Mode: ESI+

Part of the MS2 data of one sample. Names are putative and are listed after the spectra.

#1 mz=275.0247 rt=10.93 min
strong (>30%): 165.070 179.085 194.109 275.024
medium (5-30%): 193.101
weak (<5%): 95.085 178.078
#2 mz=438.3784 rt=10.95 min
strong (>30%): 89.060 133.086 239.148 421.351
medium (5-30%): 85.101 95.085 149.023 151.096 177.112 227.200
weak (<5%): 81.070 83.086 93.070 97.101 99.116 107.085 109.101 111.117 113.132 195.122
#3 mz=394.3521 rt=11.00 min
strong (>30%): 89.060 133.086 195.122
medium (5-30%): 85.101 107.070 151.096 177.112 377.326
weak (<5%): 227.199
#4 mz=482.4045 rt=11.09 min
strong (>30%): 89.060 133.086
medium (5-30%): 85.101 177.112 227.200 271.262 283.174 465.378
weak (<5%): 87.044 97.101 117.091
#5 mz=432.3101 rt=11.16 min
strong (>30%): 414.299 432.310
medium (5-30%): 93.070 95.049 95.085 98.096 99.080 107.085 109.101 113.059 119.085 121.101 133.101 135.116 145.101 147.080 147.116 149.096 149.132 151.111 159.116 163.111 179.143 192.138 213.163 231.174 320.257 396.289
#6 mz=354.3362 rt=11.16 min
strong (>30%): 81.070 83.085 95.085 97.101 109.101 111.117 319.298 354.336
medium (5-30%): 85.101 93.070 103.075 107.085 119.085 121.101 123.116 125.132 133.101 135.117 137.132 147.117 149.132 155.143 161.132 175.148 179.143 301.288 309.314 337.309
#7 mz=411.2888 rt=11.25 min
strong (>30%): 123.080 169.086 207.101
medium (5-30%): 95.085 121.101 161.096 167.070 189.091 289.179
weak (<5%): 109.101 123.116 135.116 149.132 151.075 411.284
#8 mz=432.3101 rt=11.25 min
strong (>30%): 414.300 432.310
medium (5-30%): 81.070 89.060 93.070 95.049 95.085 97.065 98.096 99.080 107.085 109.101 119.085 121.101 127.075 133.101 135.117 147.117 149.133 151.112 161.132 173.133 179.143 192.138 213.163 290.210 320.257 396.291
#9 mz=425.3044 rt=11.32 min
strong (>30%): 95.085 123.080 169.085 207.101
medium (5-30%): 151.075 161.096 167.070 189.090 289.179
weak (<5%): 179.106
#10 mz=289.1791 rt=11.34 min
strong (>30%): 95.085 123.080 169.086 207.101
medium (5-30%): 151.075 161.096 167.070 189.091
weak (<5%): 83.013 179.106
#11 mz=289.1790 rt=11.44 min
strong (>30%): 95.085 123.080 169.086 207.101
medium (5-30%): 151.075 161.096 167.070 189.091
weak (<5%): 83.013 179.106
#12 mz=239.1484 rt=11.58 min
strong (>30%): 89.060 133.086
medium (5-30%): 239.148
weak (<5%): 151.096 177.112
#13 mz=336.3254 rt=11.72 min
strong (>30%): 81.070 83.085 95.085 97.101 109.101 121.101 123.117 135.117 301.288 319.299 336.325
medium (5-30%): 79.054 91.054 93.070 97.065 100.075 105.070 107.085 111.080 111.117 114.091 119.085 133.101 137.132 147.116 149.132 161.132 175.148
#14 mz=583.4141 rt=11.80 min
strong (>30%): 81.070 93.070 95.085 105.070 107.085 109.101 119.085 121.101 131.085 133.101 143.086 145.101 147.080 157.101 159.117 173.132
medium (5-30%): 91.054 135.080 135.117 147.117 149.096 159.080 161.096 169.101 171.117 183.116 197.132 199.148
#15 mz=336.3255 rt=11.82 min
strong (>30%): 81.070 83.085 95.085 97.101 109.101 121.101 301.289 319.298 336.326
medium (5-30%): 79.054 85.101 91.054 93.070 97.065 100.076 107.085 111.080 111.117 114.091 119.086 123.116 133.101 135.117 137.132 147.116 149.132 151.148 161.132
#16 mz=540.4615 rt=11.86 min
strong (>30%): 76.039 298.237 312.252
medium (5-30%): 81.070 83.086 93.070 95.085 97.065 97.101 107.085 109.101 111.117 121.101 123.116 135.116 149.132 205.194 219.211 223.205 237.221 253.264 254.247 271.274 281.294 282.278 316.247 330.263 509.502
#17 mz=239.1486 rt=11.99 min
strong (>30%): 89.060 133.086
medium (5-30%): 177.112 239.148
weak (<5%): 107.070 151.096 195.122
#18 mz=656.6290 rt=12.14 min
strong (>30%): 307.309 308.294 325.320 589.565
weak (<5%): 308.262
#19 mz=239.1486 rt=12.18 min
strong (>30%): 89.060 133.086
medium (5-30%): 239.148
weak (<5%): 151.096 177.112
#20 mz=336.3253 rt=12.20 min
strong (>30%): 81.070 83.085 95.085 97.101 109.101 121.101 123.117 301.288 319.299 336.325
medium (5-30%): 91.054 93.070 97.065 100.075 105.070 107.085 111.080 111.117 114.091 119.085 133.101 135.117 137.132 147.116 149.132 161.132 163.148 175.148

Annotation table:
1 (275.0247): No confident match or formula.
2 (438.3784): C23H52NO6+; most likely C23H48O6 as [M+NH4]+. No structure assigned. Likely class: Organooxygen compounds.
Ranked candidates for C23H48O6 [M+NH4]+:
  2-[2-[2-[2-(2-tridecoxyethoxy)ethoxy]ethoxy]ethoxy]ethanol, CCCCCCCCCCCCCOCCOCCOCCOCCOCCO, p=30%
  other, p=70%
3 (394.3521): C21H48NO5+; most likely C21H44O5 as [M+NH4]+. No structure assigned. Likely class: Organooxygen compounds.
Ranked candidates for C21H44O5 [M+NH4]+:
  2-[2-[2-(2-tridecoxyethoxy)ethoxy]ethoxy]ethanol, CCCCCCCCCCCCCOCCOCCOCCOCCO, p=13%
  2-[2-[2-(2-tridecan-7-yloxyethoxy)ethoxy]ethoxy]ethanol, CCCCCCC(CCCCCC)OCCOCCOCCOCCO, p=6%
  CCCCCCCCCCCC(C)OCCOCCOCCOCCO (in silico), p=4%
  other, p=77%
4 (482.4045): C25H56NO7+; most likely C25H52O7 as [M+NH4]+. No structure assigned. Likely class: Organooxygen compounds.
Ranked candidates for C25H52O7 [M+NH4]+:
  CCCCCCCCCCCCCOCCOCCOCCOCCOCCOCCO, p=30%
  CC(C)CCCCCCCCCCOCCOCCOCCOCCOCCOCCO, p=9%
  other, p=61%
5 (432.3101): Composition C26H42NO4+; not identified further.
6 (354.3362): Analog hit: a known compound | NCCCCCCCCCCCCCCCC(=O)C1CCCCC1 | [M+H]+ | delta +15.9949 | +O. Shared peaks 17, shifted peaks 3. Formula C22H43NO2, [M+H]+. Treat the relationship as a lead only.
7 (411.2888): Tentative composition C27H39O3+.
8 (432.3101): Composition C26H42NO4+; not identified further.
9 (425.3044): Composition C28H41O3+; not identified further.
10 (289.1791): Tentative composition C18H25O3+.
11 (289.1790): Tentative composition C18H25O3+.
12 (239.1484): Composition C10H23O6+; not identified further. Likely class: Organooxygen compounds.
13 (336.3254): C22H42NO+; most likely C22H41NO as [M+H]+. No structure assigned.
14 (583.4141): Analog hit: Astaxanthin | CC(C=CC=C(C)C=CC1C(C)C(=O)C(=O)CC1(C)C)=CC=CC=C(C)C=CC=C(C)C=CC1C(C)C(=O)C(=O)CC1(C)C | [M+H]+ | delta -13.9793 | +H2 -O. 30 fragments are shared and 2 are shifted. That gives C40H54O3 ([M+H]+). Treat the relationship as a lead only.
15 (336.3255): Composition C22H42NO+; not identified further.
16 (540.4615): Composition C32H62NO5+; not identified further. Likely class: Carboxylic acids and derivatives.
17 (239.1486): Composition C10H23O6+; not identified further. Likely class: Organooxygen compounds.
18 (656.6290): No confident match or formula.
19 (239.1486): Composition C10H23O6+; not identified further. Likely class: Organooxygen compounds.
20 (336.3253): C22H42NO+; most likely C22H41NO as [M+H]+. No structure assigned.
